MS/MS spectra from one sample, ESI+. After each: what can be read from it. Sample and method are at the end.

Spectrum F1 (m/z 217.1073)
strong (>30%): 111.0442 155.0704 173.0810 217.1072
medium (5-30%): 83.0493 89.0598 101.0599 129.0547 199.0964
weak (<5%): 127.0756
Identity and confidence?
Composition C10H17O5+; not identified further. Estimated probability 0.99. Retention time: 384 s.
Peaks:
m/z 83.0493 C5H7O+
m/z 89.0598 C4H9O2+
m/z 101.0599 C5H9O2+
m/z 111.0442 C6H7O2+
m/z 127.0756 C7H11O2+ (C3H6O3 lost)
m/z 129.0547 C6H9O3+ (C4H8O2 lost)
m/z 155.0704 C8H11O3+ (C2H6O2 lost)
m/z 173.0810 C8H13O4+ (C2H4O lost)
m/z 199.0964 C10H15O4+ (H2O lost)
m/z 217.1072 C10H17O5+ precursor

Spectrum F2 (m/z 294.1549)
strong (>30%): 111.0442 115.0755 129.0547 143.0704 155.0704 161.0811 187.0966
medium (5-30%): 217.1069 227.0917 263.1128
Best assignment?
Composition C12H24NO7+; not identified further. Estimated probability 1.00. Retention time: 386 s.
Peaks:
m/z 111.0442 C6H7O2+
m/z 115.0755 C6H11O2+
m/z 129.0547 C6H9O3+
m/z 143.0704 C7H11O3+
m/z 155.0704 C8H11O3+
m/z 161.0811 C7H13O4+
m/z 187.0966 C9H15O4+
m/z 217.1069 C10H17O5+ (C2H7NO2 lost)
m/z 227.0917 C11H15O5+ (CH9NO2 lost)
m/z 263.1128 C11H19O7+ (CH5N lost)

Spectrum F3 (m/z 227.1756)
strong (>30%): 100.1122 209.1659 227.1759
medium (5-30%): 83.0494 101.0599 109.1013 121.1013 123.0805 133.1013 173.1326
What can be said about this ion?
Composition C12H23N2O2+; not identified further. Estimated probability 0.97. Retention time: 386 s.
Peaks:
m/z 83.0494 C5H7O+
m/z 100.1122 C6H14N+
m/z 101.0599 C5H9O2+
m/z 109.1013 C8H13+
m/z 121.1013 C9H13+
m/z 123.0805 C8H11O+
m/z 133.1013 C10H13+ (C2H10N2O2 lost)
m/z 209.1659 C12H21N2O+ (H2O lost)
m/z 227.1759 C12H23N2O2+ precursor

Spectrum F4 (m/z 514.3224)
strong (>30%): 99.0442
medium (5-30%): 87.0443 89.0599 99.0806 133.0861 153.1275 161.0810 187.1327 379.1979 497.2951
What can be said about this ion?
Likely formula C23H44O11 ([M+NH4]+, ion C23H48NO11+). Estimated probability 0.93. Retention time: 389 s.
Peaks:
m/z 87.0443 C4H7O2+
m/z 89.0599 C4H9O2+
m/z 99.0442 C5H7O2+
m/z 99.0806 C6H11O+
m/z 133.0861 C6H13O3+
m/z 153.1275 C10H17O+
m/z 161.0810 C7H13O4+
m/z 187.1327 C10H19O3+
m/z 497.2951 C23H45O11+ (NH3 lost)

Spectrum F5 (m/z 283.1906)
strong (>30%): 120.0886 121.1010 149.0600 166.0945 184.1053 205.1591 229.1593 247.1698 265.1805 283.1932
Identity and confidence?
Likely formula C16H26O4 ([M+H]+, ion C16H27O4+). Estimated probability 0.93. Retention time: 389 s.
Peaks:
m/z 121.1010 C9H13+
m/z 149.0600 C9H9O2+
m/z 205.1591 C14H21O+ (C2H6O3 lost)
m/z 229.1593 C16H21O+ (3 H2O lost)
m/z 247.1698 C16H23O2+ (2 H2O lost)
m/z 265.1805 C16H25O3+ (H2O lost)
m/z 283.1932 C16H27O4+ precursor

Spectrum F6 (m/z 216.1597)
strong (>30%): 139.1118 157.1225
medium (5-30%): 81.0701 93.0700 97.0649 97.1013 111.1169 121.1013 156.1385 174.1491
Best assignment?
Likely formula C11H21NO3 ([M+H]+, ion C11H22NO3+). Estimated probability 0.88. Retention time: 390 s.
Peaks:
m/z 81.0701 C6H9+
m/z 93.0700 C7H9+
m/z 97.0649 C6H9O+
m/z 97.1013 C7H13+
m/z 111.1169 C8H15+
m/z 121.1013 C9H13+ (C2H9NO3 lost)
m/z 139.1118 C9H15O+ (C2H7NO2 lost)
m/z 156.1385 C9H18NO+ (C2H4O2 lost)
m/z 157.1225 C9H17O2+ (C2H5NO lost)
m/z 174.1491 C9H20NO2+ (C2H2O lost)

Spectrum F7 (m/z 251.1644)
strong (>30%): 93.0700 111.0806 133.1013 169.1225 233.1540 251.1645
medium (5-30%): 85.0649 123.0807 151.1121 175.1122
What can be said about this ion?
Composition C15H23O3+; not identified further. Estimated probability 1.00. Retention time: 392 s.
Peaks:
m/z 85.0649 C5H9O+
m/z 93.0700 C7H9+
m/z 111.0806 C7H11O+
m/z 123.0807 C8H11O+
m/z 133.1013 C10H13+
m/z 151.1121 C10H15O+
m/z 169.1225 C10H17O2+ (C5H6O lost)
m/z 175.1122 C12H15O+ (C3H8O2 lost)
m/z 233.1540 C15H21O2+ (H2O lost)
m/z 251.1645 C15H23O3+ precursor

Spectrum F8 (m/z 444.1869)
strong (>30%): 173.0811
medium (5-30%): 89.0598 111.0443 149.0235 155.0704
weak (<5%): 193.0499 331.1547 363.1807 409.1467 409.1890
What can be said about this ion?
Likely formula C20H26O10 ([M+NH4]+, ion C20H30NO10+). Likely class: Carboxylic acids and derivatives. Estimated probability 0.95. Retention time: 393 s.
Possible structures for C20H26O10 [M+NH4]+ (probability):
0.14 O=C(O)CCCCC(=O)OCCOCCOCCOC(=O)c1ccccc1C(=O)O (in silico)
0.86 none of these
Peaks:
m/z 89.0598 C4H9O2+
m/z 111.0443 C6H7O2+
m/z 149.0235 C8H5O3+
m/z 155.0704 C8H11O3+
m/z 173.0811 C8H13O4+
m/z 193.0499 C10H9O4+

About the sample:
Source given for the study: environmental samples
Mass spectrometer: Q Exactive
Run details: setting: coral reef; material: reef water dissolved organic matter
Title: Moorea2021 Diel PearlJam Recharge
